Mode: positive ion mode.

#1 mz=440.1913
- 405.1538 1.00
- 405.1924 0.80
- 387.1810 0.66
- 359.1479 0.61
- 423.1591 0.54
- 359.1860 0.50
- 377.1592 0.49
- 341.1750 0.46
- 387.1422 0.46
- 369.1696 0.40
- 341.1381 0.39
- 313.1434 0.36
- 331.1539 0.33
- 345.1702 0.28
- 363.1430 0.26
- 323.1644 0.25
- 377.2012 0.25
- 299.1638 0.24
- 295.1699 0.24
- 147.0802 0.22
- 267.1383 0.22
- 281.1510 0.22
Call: Ion C21H30NO9+, likely [M+NH4]+ of C21H26O9; structure open. Confidence 0.94. RT 5.8 min.
Peaks: 405.1538: C21H25O8+ (loss of H2O + NH3) | 377.1592: C20H25O7+ (loss of CH5NO2) | 345.1702: C20H25O5+ (loss of CH5NO4) | 341.1381: C20H21O5+ (loss of CH9NO4) | 331.1539: C19H23O5+ | 313.1434: C19H21O4+ | 299.1638: C19H23O3+ | 295.1699: C20H23O2+ | 267.1383: C18H19O2+ | 147.0802: C10H11O+

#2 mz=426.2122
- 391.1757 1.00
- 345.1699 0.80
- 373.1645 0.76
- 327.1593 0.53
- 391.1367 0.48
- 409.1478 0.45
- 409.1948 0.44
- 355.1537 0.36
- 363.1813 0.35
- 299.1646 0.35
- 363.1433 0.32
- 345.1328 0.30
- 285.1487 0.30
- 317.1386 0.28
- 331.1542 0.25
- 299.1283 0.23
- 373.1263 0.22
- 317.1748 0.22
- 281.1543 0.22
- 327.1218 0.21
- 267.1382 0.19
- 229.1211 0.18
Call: Ion C21H32NO8+, likely [M+NH4]+ of C21H28O8; structure open. Confidence 0.96. RT 5.8 min.
Peaks: 391.1757: C21H27O7+ (loss of H2O + NH3) | 373.1645: C21H25O6+ (loss of 2 H2O + NH3) | 363.1813: C20H27O6+ (loss of CH5NO2) | 363.1433: C19H23O7+ (loss of C2H9NO) | 355.1537: C21H23O5+ (loss of H9NO3) | 345.1699: C20H25O5+ (loss of CH7NO3) | 345.1328: C19H21O6+ (loss of C2H11NO2) | 331.1542: C19H23O5+ (loss of C2H9NO3) | 327.1593: C20H23O4+ (loss of CH9NO4) | 317.1748: C19H25O4+ | 317.1386: C18H21O5+ | 299.1646: C19H23O3+ | 299.1283: C18H19O4+ | 285.1487: C18H21O3+ | 281.1543: C19H21O2+ | 267.1382: C18H19O2+

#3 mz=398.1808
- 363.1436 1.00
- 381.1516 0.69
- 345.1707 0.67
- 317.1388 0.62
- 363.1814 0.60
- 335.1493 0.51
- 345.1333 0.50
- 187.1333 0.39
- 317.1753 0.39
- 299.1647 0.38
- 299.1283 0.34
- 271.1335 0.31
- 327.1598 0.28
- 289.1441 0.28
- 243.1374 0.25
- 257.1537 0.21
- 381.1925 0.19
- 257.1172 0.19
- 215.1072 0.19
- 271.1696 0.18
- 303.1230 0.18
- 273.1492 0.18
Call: Ion C19H28NO8+, likely [M+NH4]+ of C19H24O8; structure open. Confidence 0.96. RT 5.8 min.
Peaks: 363.1436: C19H23O7+ (loss of H2O + NH3) | 345.1333: C19H21O6+ (loss of 2 H2O + NH3) | 335.1493: C18H23O6+ (loss of CH5NO2) | 317.1388: C18H21O5+ (loss of CH7NO3) | 303.1230: C17H19O5+ (loss of C2H9NO3) | 299.1283: C18H19O4+ (loss of CH9NO4) | 289.1441: C17H21O4+ | 273.1492: C17H21O3+ | 271.1696: C18H23O2+ | 271.1335: C17H19O3+ | 257.1537: C17H21O2+ | 257.1172: C16H17O3+ | 243.1374: C16H19O2+ | 215.1072: C14H15O2+ | 187.1333: C10H19O3+

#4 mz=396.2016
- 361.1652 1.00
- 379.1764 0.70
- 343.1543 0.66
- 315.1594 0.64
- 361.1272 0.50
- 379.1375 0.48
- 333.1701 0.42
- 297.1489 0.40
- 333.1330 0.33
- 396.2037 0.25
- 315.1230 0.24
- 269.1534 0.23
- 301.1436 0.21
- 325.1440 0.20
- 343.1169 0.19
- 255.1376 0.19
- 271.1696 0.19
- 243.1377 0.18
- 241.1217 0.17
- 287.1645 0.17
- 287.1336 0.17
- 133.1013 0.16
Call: Ion C20H30NO7+, likely [M+NH4]+ of C20H26O7; structure open. Confidence 0.97. RT 5.8 min.
Peaks: 396.2037: precursor | 379.1764: C20H27O7+ (loss of NH3) | 361.1652: C20H25O6+ (loss of H2O + NH3) | 343.1543: C20H23O5+ (loss of 2 H2O + NH3) | 333.1701: C19H25O5+ (loss of CH5NO2) | 333.1330: C18H21O6+ (loss of C2H9NO) | 325.1440: C20H21O4+ (loss of H9NO3) | 315.1594: C19H23O4+ (loss of CH7NO3) | 315.1230: C18H19O5+ (loss of C2H11NO2) | 301.1436: C18H21O4+ (loss of C2H9NO3) | 297.1489: C19H21O3+ (loss of CH9NO4) | 287.1645: C18H23O3+ | 271.1696: C18H23O2+ | 269.1534: C18H21O2+ | 255.1376: C17H19O2+ | 243.1377: C16H19O2+ | 133.1013: C10H13+

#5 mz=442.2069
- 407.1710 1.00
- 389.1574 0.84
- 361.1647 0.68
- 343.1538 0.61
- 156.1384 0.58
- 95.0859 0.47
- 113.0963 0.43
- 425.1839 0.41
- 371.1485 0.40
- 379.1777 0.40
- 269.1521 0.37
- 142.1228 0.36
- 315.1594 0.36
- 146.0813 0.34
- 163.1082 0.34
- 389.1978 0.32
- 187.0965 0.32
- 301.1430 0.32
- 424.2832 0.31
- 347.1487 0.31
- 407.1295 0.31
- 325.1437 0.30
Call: Composition C21H32NO9+; not identified further. Confidence 0.99. RT 5.8 min.
Peaks: 407.1710: C21H27O8+ (loss of H2O + NH3) | 371.1485: C21H23O6+ (loss of H9NO3) | 361.1647: C20H25O6+ (loss of CH7NO3) | 347.1487: C19H23O6+ (loss of C2H9NO3) | 343.1538: C20H23O5+ (loss of CH9NO4) | 325.1437: C20H21O4+ | 315.1594: C19H23O4+ | 301.1430: C18H21O4+ | 187.0965: C9H15O4+ | 156.1384: C9H18NO+ | 113.0963: C7H13O+ | 95.0859: C7H11+

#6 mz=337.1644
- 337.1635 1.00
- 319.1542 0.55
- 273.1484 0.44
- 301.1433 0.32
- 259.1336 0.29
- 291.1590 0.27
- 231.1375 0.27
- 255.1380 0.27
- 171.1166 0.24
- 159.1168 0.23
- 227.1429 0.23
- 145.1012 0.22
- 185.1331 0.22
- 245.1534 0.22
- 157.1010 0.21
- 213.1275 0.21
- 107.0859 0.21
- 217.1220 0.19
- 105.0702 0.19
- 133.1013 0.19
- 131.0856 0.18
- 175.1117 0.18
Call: Composition C18H25O6+; not identified further. Confidence 1.00. RT 5.8 min.
Peaks: 337.1635: precursor | 319.1542: C18H23O5+ (loss of H2O) | 301.1433: C18H21O4+ (loss of 2 H2O) | 291.1590: C17H23O4+ (loss of CH2O2) | 273.1484: C17H21O3+ (loss of CH2O2 + H2O) | 259.1336: C16H19O3+ (loss of C2H6O3) | 255.1380: C17H19O2+ (loss of CH6O4) | 245.1534: C16H21O2+ (loss of C2H4O4) | 231.1375: C15H19O2+ | 227.1429: C16H19O+ | 217.1220: C14H17O2+ | 213.1275: C15H17O+ | 185.1331: C14H17+ | 175.1117: C12H15O+ | 171.1166: C13H15+ | 159.1168: C12H15+ | 157.1010: C12H13+ | 145.1012: C11H13+ | 133.1013: C10H13+ | 131.0856: C10H11+ | 107.0859: C8H11+ | 105.0702: C8H9+

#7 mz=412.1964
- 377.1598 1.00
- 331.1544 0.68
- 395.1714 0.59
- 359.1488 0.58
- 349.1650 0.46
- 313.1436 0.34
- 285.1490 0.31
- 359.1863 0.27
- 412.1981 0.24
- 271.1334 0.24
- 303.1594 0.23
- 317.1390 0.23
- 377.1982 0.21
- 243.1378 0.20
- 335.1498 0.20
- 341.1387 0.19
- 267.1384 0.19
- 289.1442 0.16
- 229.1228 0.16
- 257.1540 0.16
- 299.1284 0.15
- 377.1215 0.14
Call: Ion C20H30NO8+, likely [M+NH4]+ of C20H26O8; structure open. Confidence 0.98. RT 5.9 min.
Peaks: 412.1981: precursor | 395.1714: C20H27O8+ (loss of NH3) | 377.1598: C20H25O7+ (loss of H2O + NH3) | 359.1488: C20H23O6+ (loss of 2 H2O + NH3) | 349.1650: C19H25O6+ (loss of CH5NO2) | 341.1387: C20H21O5+ (loss of H9NO3) | 335.1498: C18H23O6+ (loss of C2H7NO2) | 331.1544: C19H23O5+ (loss of CH7NO3) | 317.1390: C18H21O5+ (loss of C2H9NO3) | 313.1436: C19H21O4+ (loss of CH9NO4) | 303.1594: C18H23O4+ | 299.1284: C18H19O4+ | 289.1442: C17H21O4+ | 285.1490: C18H21O3+ | 271.1334: C17H19O3+ | 267.1384: C18H19O2+ | 257.1540: C17H21O2+ | 243.1378: C16H19O2+ | 229.1228: C15H17O2+

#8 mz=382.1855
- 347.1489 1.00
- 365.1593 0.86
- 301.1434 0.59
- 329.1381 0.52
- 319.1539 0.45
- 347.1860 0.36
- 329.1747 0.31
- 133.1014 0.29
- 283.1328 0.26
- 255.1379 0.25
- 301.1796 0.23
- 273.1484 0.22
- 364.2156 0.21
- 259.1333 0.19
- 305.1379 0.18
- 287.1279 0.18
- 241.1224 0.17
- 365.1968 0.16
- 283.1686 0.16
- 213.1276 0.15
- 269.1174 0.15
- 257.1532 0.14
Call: Ion C19H28NO7+, likely [M+NH4]+ of C19H24O7; structure open. Confidence 0.96. RT 5.9 min.
Peaks: 365.1593: C19H25O7+ (loss of NH3) | 347.1489: C19H23O6+ (loss of H2O + NH3) | 329.1381: C19H21O5+ (loss of 2 H2O + NH3) | 319.1539: C18H23O5+ (loss of CH5NO2) | 305.1379: C17H21O5+ (loss of C2H7NO2) | 301.1434: C18H21O4+ (loss of CH7NO3) | 287.1279: C17H19O4+ (loss of C2H9NO3) | 283.1328: C18H19O3+ (loss of CH9NO4) | 273.1484: C17H21O3+ | 269.1174: C17H17O3+ | 259.1333: C16H19O3+ | 257.1532: C17H21O2+ | 255.1379: C17H19O2+ | 241.1224: C16H17O2+ | 213.1276: C15H17O+ | 133.1014: C10H13+

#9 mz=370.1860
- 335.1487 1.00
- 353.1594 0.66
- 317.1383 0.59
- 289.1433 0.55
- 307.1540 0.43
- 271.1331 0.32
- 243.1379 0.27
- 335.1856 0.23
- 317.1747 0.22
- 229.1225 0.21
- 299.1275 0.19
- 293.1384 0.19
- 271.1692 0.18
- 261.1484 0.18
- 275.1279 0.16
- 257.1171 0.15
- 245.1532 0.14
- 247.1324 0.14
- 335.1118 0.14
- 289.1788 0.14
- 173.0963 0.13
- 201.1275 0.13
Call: Ion C18H28NO7+, likely [M+NH4]+ of C18H24O7; structure open. Confidence 0.98. RT 5.9 min.
Peaks: 353.1594: C18H25O7+ (loss of NH3) | 335.1487: C18H23O6+ (loss of H2O + NH3) | 317.1383: C18H21O5+ (loss of 2 H2O + NH3) | 307.1540: C17H23O5+ (loss of CH5NO2) | 299.1275: C18H19O4+ (loss of H9NO3) | 293.1384: C16H21O5+ (loss of C2H7NO2) | 289.1433: C17H21O4+ (loss of CH7NO3) | 275.1279: C16H19O4+ (loss of C2H9NO3) | 271.1331: C17H19O3+ (loss of CH9NO4) | 261.1484: C16H21O3+ | 257.1171: C16H17O3+ | 247.1324: C15H19O3+ | 245.1532: C16H21O2+ | 243.1379: C16H19O2+ | 229.1225: C15H17O2+ | 201.1275: C14H17O+ | 173.0963: C12H13O+

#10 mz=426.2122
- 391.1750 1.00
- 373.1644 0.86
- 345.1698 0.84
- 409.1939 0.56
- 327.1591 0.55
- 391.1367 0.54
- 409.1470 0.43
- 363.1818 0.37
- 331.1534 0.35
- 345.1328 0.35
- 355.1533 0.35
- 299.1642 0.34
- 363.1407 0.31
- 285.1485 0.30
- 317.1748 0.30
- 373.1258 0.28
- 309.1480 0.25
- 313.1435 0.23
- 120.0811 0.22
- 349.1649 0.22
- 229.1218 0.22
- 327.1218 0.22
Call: Composition C21H32NO8+; not identified further. Confidence 1.00. RT 5.9 min.
Peaks: 391.1750: C21H27O7+ (loss of H2O + NH3) | 373.1644: C21H25O6+ (loss of 2 H2O + NH3) | 355.1533: C21H23O5+ (loss of H9NO3) | 349.1649: C19H25O6+ (loss of C2H7NO2) | 345.1698: C20H25O5+ (loss of CH7NO3) | 345.1328: C19H21O6+ (loss of C2H11NO2) | 331.1534: C19H23O5+ (loss of C2H9NO3) | 327.1591: C20H23O4+ (loss of CH9NO4) | 317.1748: C19H25O4+ | 313.1435: C19H21O4+ | 309.1480: C20H21O3+ | 299.1642: C19H23O3+ | 285.1485: C18H21O3+ | 229.1218: C15H17O2+

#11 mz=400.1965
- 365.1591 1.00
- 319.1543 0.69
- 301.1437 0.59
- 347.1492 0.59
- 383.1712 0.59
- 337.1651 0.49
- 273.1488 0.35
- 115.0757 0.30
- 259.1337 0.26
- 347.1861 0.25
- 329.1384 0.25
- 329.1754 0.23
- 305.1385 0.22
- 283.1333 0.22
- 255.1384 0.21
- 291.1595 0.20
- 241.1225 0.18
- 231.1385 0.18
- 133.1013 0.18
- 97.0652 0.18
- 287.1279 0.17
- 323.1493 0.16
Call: Ion C19H30NO8+, likely [M+NH4]+ of C19H26O8; structure open. Confidence 0.94. RT 5.9 min.
Peaks: 383.1712: C19H27O8+ (loss of NH3) | 365.1591: C19H25O7+ (loss of H2O + NH3) | 347.1492: C19H23O6+ (loss of 2 H2O + NH3) | 337.1651: C18H25O6+ (loss of CH5NO2) | 329.1384: C19H21O5+ (loss of H9NO3) | 323.1493: C17H23O6+ (loss of C2H7NO2) | 319.1543: C18H23O5+ (loss of CH7NO3) | 305.1385: C17H21O5+ (loss of C2H9NO3) | 301.1437: C18H21O4+ (loss of CH9NO4) | 291.1595: C17H23O4+ | 287.1279: C17H19O4+ | 283.1333: C18H19O3+ | 273.1488: C17H21O3+ | 259.1337: C16H19O3+ | 255.1384: C17H19O2+ | 241.1225: C16H17O2+ | 231.1385: C15H19O2+ | 133.1013: C10H13+ | 115.0757: C6H11O2+ | 97.0652: C6H9O+

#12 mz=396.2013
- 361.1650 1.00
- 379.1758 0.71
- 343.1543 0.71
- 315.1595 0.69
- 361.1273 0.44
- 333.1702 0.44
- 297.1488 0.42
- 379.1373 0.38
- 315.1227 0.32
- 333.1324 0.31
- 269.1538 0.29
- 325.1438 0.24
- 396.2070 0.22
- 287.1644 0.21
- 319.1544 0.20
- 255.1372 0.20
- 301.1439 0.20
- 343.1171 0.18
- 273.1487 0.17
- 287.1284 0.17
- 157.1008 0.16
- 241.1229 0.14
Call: Ion C20H30NO7+, likely [M+NH4]+ of C20H26O7; structure open. Confidence 0.98. RT 5.9 min.
Peaks: 379.1758: C20H27O7+ (loss of NH3) | 361.1650: C20H25O6+ (loss of H2O + NH3) | 343.1543: C20H23O5+ (loss of 2 H2O + NH3) | 333.1702: C19H25O5+ (loss of CH5NO2) | 325.1438: C20H21O4+ (loss of H9NO3) | 319.1544: C18H23O5+ (loss of C2H7NO2) | 315.1595: C19H23O4+ (loss of CH7NO3) | 315.1227: C18H19O5+ (loss of C2H11NO2) | 301.1439: C18H21O4+ (loss of C2H9NO3) | 297.1488: C19H21O3+ (loss of CH9NO4) | 287.1644: C18H23O3+ | 287.1284: C17H19O4+ | 273.1487: C17H21O3+ | 269.1538: C18H21O2+ | 157.1008: C12H13+

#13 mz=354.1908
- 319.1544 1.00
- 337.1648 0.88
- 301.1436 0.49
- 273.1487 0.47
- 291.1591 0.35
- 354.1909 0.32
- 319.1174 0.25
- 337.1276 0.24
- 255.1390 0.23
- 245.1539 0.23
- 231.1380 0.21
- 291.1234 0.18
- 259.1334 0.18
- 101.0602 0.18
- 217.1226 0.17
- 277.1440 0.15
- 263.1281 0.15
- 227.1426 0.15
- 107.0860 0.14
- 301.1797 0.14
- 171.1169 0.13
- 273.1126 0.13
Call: Ion C18H28NO6+, likely [M+NH4]+ of C18H24O6; structure open. Confidence 0.99. RT 5.9 min.
Peaks: 354.1909: precursor | 337.1648: C18H25O6+ (loss of NH3) | 319.1544: C18H23O5+ (loss of H2O + NH3) | 301.1436: C18H21O4+ (loss of 2 H2O + NH3) | 291.1591: C17H23O4+ (loss of CH5NO2) | 291.1234: C16H19O5+ (loss of C2H9NO) | 277.1440: C16H21O4+ (loss of C2H7NO2) | 273.1487: C17H21O3+ (loss of CH7NO3) | 273.1126: C16H17O4+ (loss of C2H11NO2) | 263.1281: C15H19O4+ (loss of C3H9NO2) | 259.1334: C16H19O3+ (loss of C2H9NO3) | 255.1390: C17H19O2+ (loss of CH9NO4) | 245.1539: C16H21O2+ | 231.1380: C15H19O2+ | 227.1426: C16H19O+ | 217.1226: C14H17O2+ | 171.1169: C13H15+ | 107.0860: C8H11+ | 101.0602: C5H9O2+

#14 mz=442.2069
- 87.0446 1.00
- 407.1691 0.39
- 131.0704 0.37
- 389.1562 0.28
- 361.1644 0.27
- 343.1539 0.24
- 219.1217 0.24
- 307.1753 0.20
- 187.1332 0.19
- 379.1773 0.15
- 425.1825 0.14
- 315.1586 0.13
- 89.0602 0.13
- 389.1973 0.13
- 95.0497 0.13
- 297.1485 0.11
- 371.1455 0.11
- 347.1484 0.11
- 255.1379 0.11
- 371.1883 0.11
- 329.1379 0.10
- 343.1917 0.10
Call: Composition C21H32NO9+; not identified further. Confidence 0.99. RT 5.9 min.
Peaks: 361.1644: C20H25O6+ (loss of CH7NO3) | 347.1484: C19H23O6+ (loss of C2H9NO3) | 343.1539: C20H23O5+ (loss of CH9NO4) | 329.1379: C19H21O5+ | 315.1586: C19H23O4+ | 307.1753: C14H27O7+ | 297.1485: C19H21O3+ | 187.1332: C10H19O3+ | 131.0704: C6H11O3+ | 95.0497: C6H7O+ | 89.0602: C4H9O2+ | 87.0446: C4H7O2+

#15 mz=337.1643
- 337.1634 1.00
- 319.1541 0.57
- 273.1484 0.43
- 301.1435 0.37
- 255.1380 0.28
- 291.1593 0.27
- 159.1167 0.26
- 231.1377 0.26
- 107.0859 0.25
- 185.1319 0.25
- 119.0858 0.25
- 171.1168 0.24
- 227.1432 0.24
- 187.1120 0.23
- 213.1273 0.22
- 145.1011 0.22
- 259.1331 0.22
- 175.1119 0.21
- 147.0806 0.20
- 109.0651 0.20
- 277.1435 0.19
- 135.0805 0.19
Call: Composition C18H25O6+; not identified further. Confidence 1.00. RT 5.9 min.
Peaks: 337.1634: precursor | 319.1541: C18H23O5+ (loss of H2O) | 301.1435: C18H21O4+ (loss of 2 H2O) | 291.1593: C17H23O4+ (loss of CH2O2) | 277.1435: C16H21O4+ (loss of C2H4O2) | 273.1484: C17H21O3+ (loss of CH2O2 + H2O) | 259.1331: C16H19O3+ (loss of C2H6O3) | 255.1380: C17H19O2+ (loss of CH6O4) | 231.1377: C15H19O2+ | 227.1432: C16H19O+ | 213.1273: C15H17O+ | 187.1120: C13H15O+ | 185.1319: C14H17+ | 175.1119: C12H15O+ | 171.1168: C13H15+ | 159.1167: C12H15+ | 147.0806: C10H11O+ | 145.1011: C11H13+ | 135.0805: C9H11O+ | 119.0858: C9H11+ | 109.0651: C7H9O+ | 107.0859: C8H11+

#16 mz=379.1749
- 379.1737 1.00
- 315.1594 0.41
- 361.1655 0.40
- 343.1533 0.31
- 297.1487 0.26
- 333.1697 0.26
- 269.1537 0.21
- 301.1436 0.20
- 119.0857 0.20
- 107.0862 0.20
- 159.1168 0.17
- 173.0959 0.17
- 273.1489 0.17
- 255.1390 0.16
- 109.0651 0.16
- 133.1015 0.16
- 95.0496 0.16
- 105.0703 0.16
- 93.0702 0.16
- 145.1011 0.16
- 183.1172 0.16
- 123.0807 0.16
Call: Composition C20H27O7+; not identified further. Confidence 1.00. RT 5.9 min.
Peaks: 379.1737: precursor | 361.1655: C20H25O6+ (loss of H2O) | 343.1533: C20H23O5+ (loss of 2 H2O) | 333.1697: C19H25O5+ (loss of CH2O2) | 315.1594: C19H23O4+ (loss of CH2O2 + H2O) | 301.1436: C18H21O4+ (loss of C2H6O3) | 297.1487: C19H21O3+ (loss of CH6O4) | 273.1489: C17H21O3+ | 269.1537: C18H21O2+ | 255.1390: C17H19O2+ | 183.1172: C14H15+ | 173.0959: C12H13O+ | 159.1168: C12H15+ | 145.1011: C11H13+ | 133.1015: C10H13+ | 123.0807: C8H11O+ | 119.0857: C9H11+ | 109.0651: C7H9O+ | 107.0862: C8H11+ | 105.0703: C8H9+ | 95.0496: C6H7O+ | 93.0702: C7H9+

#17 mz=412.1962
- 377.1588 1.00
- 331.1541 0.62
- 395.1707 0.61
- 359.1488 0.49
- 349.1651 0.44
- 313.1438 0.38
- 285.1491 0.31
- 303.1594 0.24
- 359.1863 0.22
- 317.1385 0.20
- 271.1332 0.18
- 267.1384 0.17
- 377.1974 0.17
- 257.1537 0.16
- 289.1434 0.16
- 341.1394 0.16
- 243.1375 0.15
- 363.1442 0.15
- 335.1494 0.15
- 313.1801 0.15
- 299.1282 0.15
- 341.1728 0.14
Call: Ion C20H30NO8+, likely [M+NH4]+ of C20H26O8; structure open. Confidence 0.98. RT 6.0 min.
Peaks: 395.1707: C20H27O8+ (loss of NH3) | 377.1588: C20H25O7+ (loss of H2O + NH3) | 363.1442: C19H23O7+ (loss of CH7NO) | 359.1488: C20H23O6+ (loss of 2 H2O + NH3) | 349.1651: C19H25O6+ (loss of CH5NO2) | 341.1394: C20H21O5+ (loss of H9NO3) | 335.1494: C18H23O6+ (loss of C2H7NO2) | 331.1541: C19H23O5+ (loss of CH7NO3) | 317.1385: C18H21O5+ (loss of C2H9NO3) | 313.1438: C19H21O4+ (loss of CH9NO4) | 303.1594: C18H23O4+ | 299.1282: C18H19O4+ | 289.1434: C17H21O4+ | 285.1491: C18H21O3+ | 271.1332: C17H19O3+ | 267.1384: C18H19O2+ | 257.1537: C17H21O2+ | 243.1375: C16H19O2+

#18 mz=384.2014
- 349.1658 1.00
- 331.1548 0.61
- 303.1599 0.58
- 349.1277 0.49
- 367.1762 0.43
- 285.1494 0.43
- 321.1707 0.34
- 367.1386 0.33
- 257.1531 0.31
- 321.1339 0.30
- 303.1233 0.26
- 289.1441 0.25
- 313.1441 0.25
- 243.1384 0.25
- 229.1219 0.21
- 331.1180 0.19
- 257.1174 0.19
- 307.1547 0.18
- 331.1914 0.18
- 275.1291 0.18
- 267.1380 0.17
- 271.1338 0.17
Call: Ion C19H30NO7+, likely [M+NH4]+ of C19H26O7; structure open. Confidence 0.95. RT 6.0 min.
Peaks: 367.1762: C19H27O7+ (loss of NH3) | 349.1658: C19H25O6+ (loss of H2O + NH3) | 331.1548: C19H23O5+ (loss of 2 H2O + NH3) | 321.1707: C18H25O5+ (loss of CH5NO2) | 321.1339: C17H21O6+ (loss of C2H9NO) | 313.1441: C19H21O4+ (loss of H9NO3) | 307.1547: C17H23O5+ (loss of C2H7NO2) | 303.1599: C18H23O4+ (loss of CH7NO3) | 303.1233: C17H19O5+ (loss of C2H11NO2) | 289.1441: C17H21O4+ (loss of C2H9NO3) | 285.1494: C18H21O3+ (loss of CH9NO4) | 271.1338: C17H19O3+ | 267.1380: C18H19O2+ | 257.1531: C17H21O2+ | 257.1174: C16H17O3+ | 243.1384: C16H19O2+

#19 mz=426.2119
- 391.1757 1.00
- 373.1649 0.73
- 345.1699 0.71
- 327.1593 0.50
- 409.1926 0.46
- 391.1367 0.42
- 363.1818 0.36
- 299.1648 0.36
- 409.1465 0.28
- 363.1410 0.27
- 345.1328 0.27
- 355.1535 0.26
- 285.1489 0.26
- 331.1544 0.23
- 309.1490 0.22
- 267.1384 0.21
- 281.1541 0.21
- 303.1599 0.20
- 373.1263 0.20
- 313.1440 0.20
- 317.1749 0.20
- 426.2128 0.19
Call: Ion C21H32NO8+, likely [M+NH4]+ of C21H28O8; structure open. Confidence 0.95. RT 6.0 min.
Peaks: 426.2128: precursor | 391.1757: C21H27O7+ (loss of H2O + NH3) | 373.1649: C21H25O6+ (loss of 2 H2O + NH3) | 355.1535: C21H23O5+ (loss of H9NO3) | 345.1699: C20H25O5+ (loss of CH7NO3) | 345.1328: C19H21O6+ (loss of C2H11NO2) | 331.1544: C19H23O5+ (loss of C2H9NO3) | 327.1593: C20H23O4+ (loss of CH9NO4) | 317.1749: C19H25O4+ | 313.1440: C19H21O4+ | 309.1490: C20H21O3+ | 303.1599: C18H23O4+ | 299.1648: C19H23O3+ | 285.1489: C18H21O3+ | 281.1541: C19H21O2+ | 267.1384: C18H19O2+

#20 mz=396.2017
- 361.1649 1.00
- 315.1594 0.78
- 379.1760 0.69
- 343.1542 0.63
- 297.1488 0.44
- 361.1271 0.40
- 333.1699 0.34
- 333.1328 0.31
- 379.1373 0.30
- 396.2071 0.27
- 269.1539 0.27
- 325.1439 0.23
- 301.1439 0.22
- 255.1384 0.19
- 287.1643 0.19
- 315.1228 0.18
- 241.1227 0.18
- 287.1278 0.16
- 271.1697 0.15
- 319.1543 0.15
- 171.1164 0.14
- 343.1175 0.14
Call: Ion C20H30NO7+, likely [M+NH4]+ of C20H26O7; structure open. Confidence 0.97. RT 6.0 min.
Peaks: 379.1760: C20H27O7+ (loss of NH3) | 361.1649: C20H25O6+ (loss of H2O + NH3) | 343.1542: C20H23O5+ (loss of 2 H2O + NH3) | 333.1699: C19H25O5+ (loss of CH5NO2) | 333.1328: C18H21O6+ (loss of C2H9NO) | 325.1439: C20H21O4+ (loss of H9NO3) | 319.1543: C18H23O5+ (loss of C2H7NO2) | 315.1594: C19H23O4+ (loss of CH7NO3) | 315.1228: C18H19O5+ (loss of C2H11NO2) | 301.1439: C18H21O4+ (loss of C2H9NO3) | 297.1488: C19H21O3+ (loss of CH9NO4) | 287.1643: C18H23O3+ | 287.1278: C17H19O4+ | 271.1697: C18H23O2+ | 269.1539: C18H21O2+ | 255.1384: C17H19O2+ | 171.1164: C13H15+

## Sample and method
Source given for the study: environmental samples
Mass spectrometer: Q Exactive
Depth (m): 11
Material: seawater dissolved organic matter
Setting: nearshore
Extract: solid phase extraction (PPL), methanol elution
Method: C18 reverse phase, Q Exactive
Dataset: DOM samples from Aruba 2019
